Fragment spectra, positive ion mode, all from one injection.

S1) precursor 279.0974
85.0397  16 "C3H5N2O+"
107.0491  44 "C7H7O+"
131.0899  9
146.0600  33 "C9H8NO+"
149.0237  14 "C8H5O3+"
163.0867  16 "C9H11N2O+"
174.0547  11 "C10H8NO2+"
191.0817  41 "C10H11N2O2+ (C3H4O3 lost)"
219.0768  27 "C11H11N2O3+ (C2H4O2 lost)"
261.0870  100 "C13H13N2O4+ (H2O lost)"
279.0959  20 "C13H15N2O5+ precursor"
Interpretation: Ion C13H15N2O5+, likely [M+H]+ of C13H14N2O5; structure open. Likely class: Carboxylic acids and derivatives. Retention time: 2.7 min.
Ranked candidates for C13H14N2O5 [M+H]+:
O=C(O)CC1NC(=O)C(Cc2ccc(O)cc2)NC1=O (in silico), p=19%
not listed, p=81%

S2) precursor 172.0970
84.0444  5 "C4H6NO+ (C4H8O2 lost)"
84.9599  6
102.0550  100 "C4H8NO2+ (C4H6O lost)"
130.0500  8 "C5H8NO3+ (C3H6 lost)"
130.9666  7
148.9771  14
154.0863  13 "C8H12NO2+ (H2O lost)"
172.0968  10 "C8H14NO3+ precursor"
Interpretation: Composition C8H14NO3+; not identified further. Likely class: Carboxylic acids and derivatives. Retention time: 2.7 min.

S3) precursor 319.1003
113.0572  3 "C4H10NaO2+"
121.0645  5 "C8H9O+"
144.0655  2
171.0472  2
197.0048  3
199.0577  10 "C7H12NaO5+"
199.1082  3
215.0159  27 "C6H8NaO7+"
229.0318  10 "C7H10NaO7+ (C4H10O2 lost)"
247.0414  3 "C7H12NaO8+ (C4H8O lost)"
287.0736  51 "C10H16NaO8+ (CH4O lost)"
319.0999  100 "C11H20NaO9+ precursor"
Interpretation: Ion C11H20NaO9+, likely [M+Na]+ of C11H20O9; structure open. Retention time: 2.7 min.

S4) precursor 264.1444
88.0394  90 "C3H6NO2+"
101.0597  4 "C5H9O2+"
144.1021  38 "C7H14NO2+"
154.0863  8 "C8H12NO2+"
172.0970  21 "C8H14NO3+ (C3H8O3 lost)"
200.0918  100 "C9H14NO4+ (C2H8O2 lost)"
218.1022  5 "C9H16NO5+ (C2H6O lost)"
246.0964  5
246.1334  7 "C11H20NO5+ (H2O lost)"
Interpretation: Ion C11H22NO6+, likely [M+H]+ of C11H21NO6; structure open. Likely class: Carboxylic acids and derivatives. Retention time: 2.6 min.

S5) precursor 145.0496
84.0445  6
84.9598  9
85.0286  15 "C4H5O2+ (C2H4O2 lost)"
85.0649  100
95.0492  17
99.0441  7 "C5H7O2+ (CH2O2 lost)"
103.0390  24 "C4H7O3+ (C2H2O lost)"
113.0233  83 "C5H5O3+ (CH4O lost)"
113.0597  77
117.0546  15 "C5H9O3+ (CO lost)"
122.0194  6
131.0339  49 "C5H7O4+ (CH2 lost)"
145.0496  25 "C6H9O4+ precursor"
Interpretation: Composition C6H9O4+; not identified further. Retention time: 2.7 min.

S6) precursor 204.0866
84.0445  33 "C4H6NO+"
98.0601  23 "C5H8NO+"
116.0706  50 "C5H10NO2+ (C3H4O3 lost)"
130.0499  100 "C5H8NO3+ (C3H6O2 lost)"
144.0652  8 "C6H10NO3+ (C2H4O2 lost)"
158.0813  12 "C7H12NO3+ (CH2O2 lost)"
162.0762  26 "C6H12NO4+ (C2H2O lost)"
172.0605  4 "C7H10NO4+ (CH4O lost)"
Interpretation: Ion C8H14NO5+, likely [M+H]+ of C8H13NO5; structure open. Likely class: Carboxylic acids and derivatives. Retention time: 2.7 min.

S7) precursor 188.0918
82.0653  22 "C5H8N+"
84.0445  16 "C4H6NO+"
110.0601  17 "C6H8NO+ (C2H6O3 lost)"
128.0706  18 "C6H10NO2+ (C2H4O2 lost)"
142.0863  32 "C7H12NO2+ (CH2O2 lost)"
170.0812  100 "C8H12NO3+ (H2O lost)"
188.0918  29 "C8H14NO4+ precursor"
Interpretation: Ion C8H14NO4+, likely [M+H]+ of C8H13NO4; structure open. Retention time: 2.6 min.

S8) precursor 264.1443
88.0393  52 "C3H6NO2+"
144.1023  25 "C7H14NO2+"
154.0866  7 "C8H12NO2+"
172.0967  24 "C8H14NO3+ (C3H8O3 lost)"
200.0918  100 "C9H14NO4+ (C2H8O2 lost)"
246.0970  11
Interpretation: Ion C11H22NO6+, likely [M+H]+ of C11H21NO6; structure open. Retention time: 2.7 min.

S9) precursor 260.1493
86.0966  13 "C5H12N+"
128.0706  6 "C6H10NO2+"
140.0706  5 "C7H10NO2+"
196.1332  17 "C11H18NO2+ (CH2O2 + H2O lost)"
214.1439  100 "C11H20NO3+ (CH2O2 lost)"
242.1387  8 "C12H20NO4+ (H2O lost)"
260.1492  34 "C12H22NO5+ precursor"
Interpretation: Ion C12H22NO5+, likely [M+H]+ of C12H21NO5; structure open. Likely class: Carboxylic acids and derivatives. Retention time: 2.6 min.

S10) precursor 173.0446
83.0493  9 "C5H7O+ (C2H2O4 lost)"
85.0286  52 "C4H5O2+ (C3H4O3 lost)"
95.0128  22 "C5H3O2+ (C2H6O3 lost)"
97.0285  14 "C5H5O2+ (C2H4O3 lost)"
99.0441  6 "C5H7O2+ (C2H2O3 lost)"
102.0551  4
113.0233  14 "C5H5O3+ (C2H4O2 lost)"
114.0913  14
123.0077  31
127.0390  100 "C6H7O3+ (CH2O2 lost)"
131.1179  7
141.0182  53 "C6H5O4+ (CH4O lost)"
149.9405  7
155.0340  75 "C7H7O4+ (H2O lost)"
159.0288  4 "C6H7O5+ (CH2 lost)"
173.0445  5 "C7H9O5+ precursor"
Interpretation: Composition C7H9O5+; not identified further. Retention time: 2.7 min.

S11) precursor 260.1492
86.0965  12 "C5H12N+"
127.0627  5
128.0706  5 "C6H10NO2+"
140.0706  6 "C7H10NO2+"
196.1332  16 "C11H18NO2+ (CH2O2 + H2O lost)"
214.1438  100 "C11H20NO3+ (CH2O2 lost)"
242.1387  8 "C12H20NO4+ (H2O lost)"
260.1492  34 "C12H22NO5+ precursor"
Interpretation: Ion C12H22NO5+, likely [M+H]+ of C12H21NO5; structure open. Likely class: Carboxylic acids and derivatives. Retention time: 2.7 min.

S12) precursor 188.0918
82.0653  21 "C5H8N+"
84.0445  16 "C4H6NO+"
110.0601  17 "C6H8NO+ (C2H6O3 lost)"
128.0706  18 "C6H10NO2+ (C2H4O2 lost)"
142.0863  32 "C7H12NO2+ (CH2O2 lost)"
170.0812  100 "C8H12NO3+ (H2O lost)"
188.0918  28 "C8H14NO4+ precursor"
Interpretation: Ion C8H14NO4+, likely [M+H]+ of C8H13NO4; structure open. Retention time: 2.7 min.

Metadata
Organism: Serratia plymuthica
Mass spectrometer: Q-Exactive
Preparation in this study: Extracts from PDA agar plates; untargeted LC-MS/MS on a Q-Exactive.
This injection: medium: PDA agar; treatment: monoculture
Title: Fusarium - Serratia Interaction
MassIVE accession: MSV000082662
